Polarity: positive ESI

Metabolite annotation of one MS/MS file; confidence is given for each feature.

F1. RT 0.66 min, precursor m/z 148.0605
56.051/22 "C3H6N+" | 84.045/1000 "C4H6NO+" | 96.859/24 | 102.056/234 "C4H8NO2+" | 130.050/220 "C5H8NO3+" | 148.061/58 "C5H10NO4+ (precursor)"
Assignment: Putatively glutamic acid (C5H9NO4, [M+H]+): NC(CCC(=O)O)C(=O)O. Class: Organic acids and derivatives > Carboxylic acids and derivatives.

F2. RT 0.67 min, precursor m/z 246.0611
55.019/81 "C3H3O+" | 70.030/32 | 73.030/120 "C3H5O2+" | 74.025/66 "C2H4NO2+" | 84.046/31 | 85.029/82 "C4H5O2+" | 95.014/52 "C5H3O2+" | 100.040/34 | 102.056/74 "C4H8NO2+" | 113.024/23 | 128.035/214 "C5H6NO3+" | 138.056/51 "C7H8NO2+" | 139.040/28 | 144.030/39 | 146.046/24 | 164.035/30 | 170.046/32 | 174.040/1000 "C6H8NO5+" | 182.046/22 | 228.051/64 "C9H10NO6+" | 246.062/70 "C9H12NO7+ (precursor)"
Assignment: Ion formula C9H12NO7+; adduct and structure open.

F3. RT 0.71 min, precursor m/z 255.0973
57.035/34 "C3H5O+" | 85.029/34 "C4H5O2+" | 106.030/28 "C6H4NO+" | 123.056/1000 "C6H7N2O+" | 133.050/23 "C5H9O4+"
Assignment: Level 2: Nicotinamide riboside | C11H15N2O5 | [M]+ | NC(=O)c1ccc[n+](C2OC(CO)C(O)C2O)c1. (Organic oxygen compounds / Organooxygen compounds)

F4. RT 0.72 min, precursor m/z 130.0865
56.966/38 | 84.045/500 "C4H6NO+" | 84.082/1000 "C5H10N+" | 98.976/41 | 130.087/319 "C6H12NO2+ (precursor)"
Assignment: Ion C6H12NO2+, likely [M+H]+ of C6H11NO2; structure open. Class: Carboxylic acids and derivatives.
Chance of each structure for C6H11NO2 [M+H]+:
Pipecolic acid, O=C(O)C1CCCCN1, p=0.35
other, p=0.65

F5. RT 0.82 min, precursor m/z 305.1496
91.055/26 | 119.050/26 | 134.061/23 | 137.060/1000 "C8H9O2+" | 152.057/42 | 152.071/64 "C8H10NO2+" | 154.087/502 "C8H12NO2+"
Assignment: Ion formula C16H21N2O4+; adduct and structure open.

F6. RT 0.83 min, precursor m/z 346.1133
91.055/27 | 96.861/22 | 119.050/24 | 137.060/1000 "C8H9O2+" | 154.087/604 "C8H12NO2+" | 162.977/33
Assignment: Tentative composition C14H20NO9+.

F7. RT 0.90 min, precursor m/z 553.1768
69.035/124 "C4H5O+" | 97.029/288 "C5H5O2+" | 115.040/1000 "C5H7O3+" | 277.093/84 "C11H17O8+"
Assignment: Ion formula C22H33O16+; adduct and structure open.

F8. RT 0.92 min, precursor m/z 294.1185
69.035/124 "C4H5O+" | 85.029/26 | 97.029/324 "C5H5O2+" | 115.040/1000 "C5H7O3+"
Assignment: Ion formula C11H20NO8+; adduct and structure open.

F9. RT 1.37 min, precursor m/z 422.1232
74.007/44 "C2H4NS+" | 84.045/64 "C4H6NO+" | 130.051/58 "C5H8NO3+" | 145.032/40 | 146.082/26 | 154.033/1000 "C7H8NOS+" | 162.023/22 | 172.043/153 "C7H10NO2S+" | 173.028/51 "C7H9O3S+" | 182.028/199 "C8H8NO2S+" | 190.054/114 "C7H12NO3S+" | 211.055/35 | 239.050/43 "C10H11N2O3S+" | 257.060/135 "C10H13N2O4S+" | 275.071/651 "C10H15N2O5S+" | 293.081/41 "C10H17N2O6S+" | 347.092/87 "C13H19N2O7S+" | 422.124/191 "C15H24N3O9S+ (precursor)"
Assignment: Ion C15H24N3O9S+, likely [M+H]+ of C15H23N3O9S; structure open. Class: Carboxylic acids and derivatives.

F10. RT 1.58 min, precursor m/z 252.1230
93.071/33 | 121.066/1000 "C8H9O+" | 148.076/173 "C9H10NO+" | 194.082/230 "C10H12NO3+" | 252.124/100 "C13H18NO4+ (precursor)"
Assignment: Ion formula C13H18NO4+; adduct and structure open.

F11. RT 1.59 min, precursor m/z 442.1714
103.055/23 | 115.040/28 | 120.081/1000 "C8H10N+" | 131.050/38 | 149.061/24 | 166.087/987 "C9H12NO2+"
Assignment: Tentative composition C20H28NO10+.

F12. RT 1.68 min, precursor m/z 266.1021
62.019/11 | 87.045/10 | 96.864/19 | 104.108/49 | 122.072/19 | 123.075/17 | 137.060/100 "C8H9O2+" | 162.056/13 | 162.980/33 | 164.071/22 "C9H10NO2+" | 188.071/98 "C11H10NO2+" | 202.087/14 | 204.102/27 "C12H14NO2+" | 220.097/19 | 230.082/85 "C13H12NO3+" | 248.092/498 "C13H14NO4+" | 266.103/1000 "C13H16NO5+ (precursor)"
Assignment: Ion C13H16NO5+, likely [M+H]+ of C13H15NO5; structure open.

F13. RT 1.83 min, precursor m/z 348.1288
57.035/29 | 58.064/25 | 61.030/33 | 62.019/27 | 68.952/24 | 69.035/73 "C4H5O+" | 73.029/35 | 73.076/62 | 75.042/27 | 85.029/746 "C4H5O2+" | 91.040/56 "C3H7O3+" | 96.860/78 | 96.866/53 | 97.029/213 "C5H5O2+" | 99.045/49 "C5H7O2+" | 104.024/25 | 109.029/68 "C6H5O2+" | 123.045/1000 "C7H7O2+" | 127.039/170 "C6H7O3+" | 145.050/321 "C6H9O4+" | 153.147/47 | 162.958/34 | 162.974/54 | 162.988/64 "C4H3O7+" | 163.010/28 | 163.061/61 "C6H11O5+" | 169.050/396 "C8H9O4+" | 180.087/164 "C6H14NO5+" | 186.077/98 "C8H12NO4+" | 235.061/58 "C12H11O5+" | 295.085/26 | 300.180/42 | 313.094/27 | 348.128/163 "C14H22NO9+ (precursor)"
Assignment: Ion C14H22NO9+, likely [M+NH4]+ of C14H18O9; structure open. Class: Organooxygen compounds.
Chance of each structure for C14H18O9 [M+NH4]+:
O=C(O)Cc1ccc(O)c(OC2OC(CO)C(O)C(O)C2O)c1, p=0.17
O=C(O)Cc1ccc(O)cc1OC1OC(CO)C(O)C(O)C1O, p=0.15
Phenylacetic acid + 2O, O-Hex, O=C(O)Cc1cc(O)ccc1OC1OC(CO)C(O)C(O)C1O, p=0.05
O=C(O)Cc1ccc(OC2OC(CO)C(O)C(O)C2O)c(O)c1 (in silico), p=0.05
other, p=0.58

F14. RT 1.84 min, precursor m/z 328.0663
51.024/21 | 75.041/31 | 77.040/70 "C6H5+" | 96.862/117 | 105.034/216 "C7H5O+" | 123.037/23 | 123.045/119 "C7H7O2+" | 133.029/1000 "C8H5O2+" | 137.061/43 "C8H9O2+" | 151.039/97 "C8H7O3+" | 153.148/34 | 161.011/20 | 161.024/121 "C9H5O3+" | 162.977/49 | 162.990/40 | 163.039/41 "C9H7O3+" | 166.087/36 | 179.035/862 "C9H7O4+" | 265.036/42 "C12H9O7+" | 300.174/35 | 310.095/32 | 310.129/28 | 311.041/372 "C13H11O9+" | 311.075/32
Assignment: Ion C13H14NO9+, likely [M+NH4]+ of C13H10O9; structure open.

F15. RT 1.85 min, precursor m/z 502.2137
69.035/45 "C4H5O+" | 85.030/64 "C4H5O2+" | 87.045/30 | 96.860/29 | 97.029/56 "C5H5O2+" | 109.030/37 | 115.040/1000 "C5H7O3+" | 127.039/58 "C6H7O3+" | 133.050/119 "C5H9O4+" | 145.050/28 | 241.073/24 | 259.082/240 "C11H15O7+" | 277.093/329 "C11H17O8+" | 305.124/103 "C13H21O8+"
Assignment: Ion C19H36NO14+, likely [M+NH4]+ of C19H32O14; structure open. Class: Saccharolipids.

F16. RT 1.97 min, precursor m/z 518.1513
69.035/55 "C4H5O+" | 70.939/52 | 85.029/325 "C4H5O2+" | 96.861/196 | 96.867/59 | 97.029/119 "C5H5O2+" | 147.045/125 "C9H7O2+" | 153.146/77 | 162.986/247 | 163.040/148 "C9H7O3+" | 164.043/74 | 199.043/61 | 203.034/1000 "C11H7O4+" | 231.030/166 "C12H7O5+" | 261.041/131 "C13H9O6+" | 279.052/188 "C13H11O7+" | 291.052/278 "C14H11O7+" | 300.176/95 | 303.052/65 | 321.062/77 "C15H13O8+" | 339.072/530 "C15H15O9+" | 429.473/61 | 469.007/113 | 518.153/131 "C21H28NO14+ (precursor)"
Assignment: Ion C21H28NO14+, likely [M+NH4]+ of C21H24O14; structure open.

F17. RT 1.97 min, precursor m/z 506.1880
85.029/79 "C4H5O2+" | 96.858/57 | 96.865/44 | 97.029/35 | 119.050/42 "C8H7O+" | 145.051/53 "C6H9O4+" | 147.045/1000 "C9H7O2+" | 163.040/42 "C9H7O3+" | 164.043/36 | 165.055/794 "C9H9O3+" | 181.050/37 | 182.055/24 | 309.097/22 | 344.136/34
Assignment: Ion C21H32NO13+, likely [M+NH4]+ of C21H28O13; structure open. Class: Cinnamic acids and derivatives.
Chance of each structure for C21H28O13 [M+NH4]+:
O=C(C=Cc1ccc(OC2OC(CO)C(O)C(O)C2O)cc1)OC1OC(CO)C(O)C(O)C1O (in silico), p=0.20
other, p=0.80

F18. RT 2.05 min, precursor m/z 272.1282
96.863/43 | 107.050/1000 "C7H7O+ hydroxybenzyl" | 115.055/27 "C9H7+" | 123.045/127 "C7H7O2+" | 143.050/113 "C10H7O+" | 145.065/96 "C10H9O+" | 149.060/24 "C9H9O2+" | 161.060/297 "C10H9O2+" | 162.979/36 | 209.097/31 "C15H13O+" | 237.092/53 "C16H13O2+" | 255.103/517 "C16H15O3+" | 272.129/931 "C16H18NO3+ (precursor)"
Assignment: Level 2: Higenamine | C16H17NO3 | [M+H]+ | Oc1ccc(CC2NCCc3cc(O)c(O)cc32)cc1. Compound class: Organoheterocyclic compounds > Isoquinolines and derivatives.
